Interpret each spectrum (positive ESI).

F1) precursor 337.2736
40-100%: 337.274 [C21H37O3+ (precursor)]
10-40%: 319.263 [C21H35O2+ loss of H2O]
0-10%: 57.070 [C4H9+] 69.070 [C5H9+] 71.086 [C5H11+] 81.070 [C6H9+] 83.086 [C6H11+] 93.070 [C7H9+] 95.086 [C7H11+] 97.101 [C7H13+] 107.086 [C8H11+] 121.102 [C9H13+] 135.117 [C10H15+] 149.132 [C11H17+] 167.144 [C11H19O+] 291.268 [C20H35O+ loss of CH2O2] 303.304 308.900 313.205 320.263 321.316 322.916
Interpretation: Composition C21H37O3+; not identified further. RT 24.4 min.

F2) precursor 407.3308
40-100%: 389.320 [C29H41+ loss of H2O]
10-40%: 64.894 69.070 [C5H9+] 97.101 [C7H13+] 157.101 [C12H13+] 209.132 [C16H17+] 211.149 [C16H19+] 223.148 [C17H19+] 249.164 [C19H21+] 251.179 [C19H23+] 360.324 390.323 407.332 [C29H43O+ (precursor)]
0-10%: 81.070 [C6H9+] 83.086 [C6H11+] 95.086 [C7H11+] 109.101 [C8H13+] 137.132 [C10H17+] 195.117 [C15H15+] 197.132 [C15H17+] 221.133 [C17H17+] 291.210
Interpretation: Ion formula probably C29H43O+. RT 24.2 min.

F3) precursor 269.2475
40-100%: 57.071 [C4H9+] 69.070 [C5H9+] 81.070 [C6H9+] 83.086 [C6H11+] 97.101 [C7H13+] 121.101 [C9H13+] 135.117 [C10H15+] 149.133 219.211 [C16H27+ loss of CH6O2] 237.221 [C16H29O+ loss of CH4O]
10-40%: 71.086 [C5H11+] 95.086 [C7H11+] 97.065 [C6H9O+] 107.086 [C8H11+] 109.101 [C8H13+] 111.081 [C7H11O+] 111.117 [C8H15+] 123.117 [C9H15+] 137.133 [C10H17+] 139.112 [C9H15O+] 163.148 220.213
Interpretation: Composition C17H33O2+; not identified further. Class: Fatty Acyls. RT 24.4 min.
Chance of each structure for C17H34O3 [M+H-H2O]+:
- methyl 7-hydroxyhexadecanoate, CCCCCCCCCC(O)CCCCCC(=O)OC, p=0.07
- methyl 10-hydroxyhexadecanoate, CCCCCCC(O)CCCCCCCCC(=O)OC, p=0.07
- methyl 8-hydroxyhexadecanoate, CCCCCCCCC(O)CCCCCCC(=O)OC, p=0.06
- methyl 6-hydroxyhexadecanoate, CCCCCCCCCCC(O)CCCCC(=O)OC, p=0.05
- methyl 9-hydroxyhexadecanoate, CCCCCCCC(O)CCCCCCCC(=O)OC, p=0.03
- none of these, p=0.72

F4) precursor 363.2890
40-100%: 363.289 [C23H39O3+ (precursor)]
10-40%: 179.143 [C12H19O+]
0-10%: 69.071 [C5H9+] 81.070 [C6H9+] 83.086 [C6H11+] 95.086 [C7H11+] 107.086 [C8H11+] 119.086 [C9H11+] 121.101 [C9H13+] 123.081 [C8H11O+] 123.117 [C9H15+] 133.101 [C10H13+] 137.096 [C9H13O+] 147.117 [C11H15+] 149.132 [C11H17+] 167.143 [C11H19O+] 275.201 [C18H27O2+ loss of C5H12O] 289.253 [C20H33O+ loss of C3H6O2] 295.227 [C18H31O3+ loss of C5H8] 307.227 [C19H31O3+ loss of C4H8] 308.230 331.263 [C22H35O2+ loss of CH4O]
Interpretation: Composition C23H39O3+; not identified further. RT 24.3 min.

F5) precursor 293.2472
40-100%: 67.055 [C5H7+] 81.070 [C6H9+] 95.086 [C7H11+] 109.101 [C8H13+] 243.211 [C18H27+ loss of CH6O2] 261.221 [C18H29O+ loss of CH4O] 293.247 [C19H33O2+ (precursor)]
10-40%: 93.070 [C7H9+] 107.086 [C8H11+] 121.101 [C9H13+] 123.117 [C9H15+] 135.117 [C10H15+] 137.132 [C10H17+] 149.096 [C10H13O+] 151.148 [C11H19+] 159.117 [C12H15+] 163.112 [C11H15O+] 165.164 [C12H21+] 173.132 177.127 [C12H17O+] 177.164 [C13H21+] 219.211 [C16H27+ loss of C3H6O2]
Interpretation: Composition C19H33O2+; not identified further. Class: Fatty Acyls. RT 24.2 min.

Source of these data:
Organism: Pavona decussata
Acquired on: ThermoTM Q-ExactiveTM mass spectrometer
Preparation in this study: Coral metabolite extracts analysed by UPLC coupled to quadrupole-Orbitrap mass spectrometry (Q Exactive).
Sample: material: coral
Title: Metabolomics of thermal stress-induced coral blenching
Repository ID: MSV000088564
